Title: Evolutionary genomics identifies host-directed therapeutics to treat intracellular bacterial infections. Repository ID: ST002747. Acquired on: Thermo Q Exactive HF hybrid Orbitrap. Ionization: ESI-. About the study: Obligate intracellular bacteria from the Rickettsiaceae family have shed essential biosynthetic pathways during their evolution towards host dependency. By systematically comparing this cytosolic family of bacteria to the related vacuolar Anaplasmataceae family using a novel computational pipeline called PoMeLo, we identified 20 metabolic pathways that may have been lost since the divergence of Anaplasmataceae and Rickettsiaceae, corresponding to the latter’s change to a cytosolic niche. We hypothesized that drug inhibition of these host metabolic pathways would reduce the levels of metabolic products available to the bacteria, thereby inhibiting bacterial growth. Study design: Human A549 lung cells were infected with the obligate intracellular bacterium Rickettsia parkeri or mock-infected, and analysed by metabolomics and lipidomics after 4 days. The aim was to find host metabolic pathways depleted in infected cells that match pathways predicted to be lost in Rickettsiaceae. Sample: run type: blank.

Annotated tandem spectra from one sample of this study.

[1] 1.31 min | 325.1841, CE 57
[79.957,8]
[119.050,13] "C8H7O-"
[133.066,1] "C9H9O-"
[183.012,37] "C8H7O3S-"
[184.020,9] "C8H8O3S-•"
[197.028,3] "C9H9O3S-"
[216.010,7]
[325.184,100] "C18H29O3S- precursor"
Result: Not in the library, but it fragments like C11-LAS (CCCCCCC(CCCC)c1ccc(S(=O)(=O)O)cc1) offset by +14.0157 = +CH2. So [M-H]- of C18H30O3S. Most simply one more CH2 (methylated form or homolog), position undetermined. The formula is firmer than the structure.

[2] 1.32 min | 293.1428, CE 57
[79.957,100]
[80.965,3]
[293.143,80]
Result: Ion C13H25O5S-, likely [M-H]- of C13H26O5S; structure open. (p = 0.73).
Possible structures for C13H26O5S [M-H]- (probability): 1-methoxy-1-oxododecane-2-sulfonic acid, CCCCCCCCCCC(C(=O)OC)S(=O)(=O)O (22%); 12-methoxy-12-oxododecane-4-sulfonic acid, CCCC(CCCCCCCC(=O)OC)S(=O)(=O)O (9%); 12-methoxy-12-oxododecane-5-sulfonic acid, CCCCC(CCCCCCC(=O)OC)S(=O)(=O)O (4%); CCCCOC1OC(CS(=O)(=O)O)C(C)C(C)C1C (3%); something else (62%)

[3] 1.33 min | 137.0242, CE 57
[65.039,4] "C5H5- loss of C2O3"
[92.920,2]
[93.035,100] "C6H5O- loss of CO2"
[137.024,15] "C7H5O3- precursor"
Result: Composition C7H5O3-; not identified further. (p = 1.00)

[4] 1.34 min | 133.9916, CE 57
[79.957,100]
[80.965,11] "HO3S- loss of C3H3N"
[92.025,4]
[107.036,12]
[133.992,24] "C3H4NO3S- precursor"
Result: Ion C3H4NO3S-, likely [M-H]- of C3H5NO3S; structure open. (p = 0.91)

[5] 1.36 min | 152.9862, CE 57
[73.029,3]
[79.957,100]
[80.965,51] "HO3S- loss of C3H4O2"
[96.960,41] "HO4S- loss of C3H4O"
[152.986,98] "C3H5O5S- precursor"
Result: Ion C3H5O5S-, likely [M-H]- of C3H6O5S; structure open. (p = 0.96).
Possible structures for C3H6O5S [M-H]- (probability): 2-oxopropyl hydrogen sulfate, CC(=O)COS(=O)(=O)O (15%); 2-hydroxy-1-oxopropane-1-sulfonic acid, CC(O)C(=O)S(=O)(=O)O (14%); ethoxy(oxo)methanesulfonic acid, CCOC(=O)S(=O)(=O)O (5%); oxiran-2-ylmethyl hydrogen sulfate, O=S(=O)(O)OCC1CO1 (4%); something else (62%)
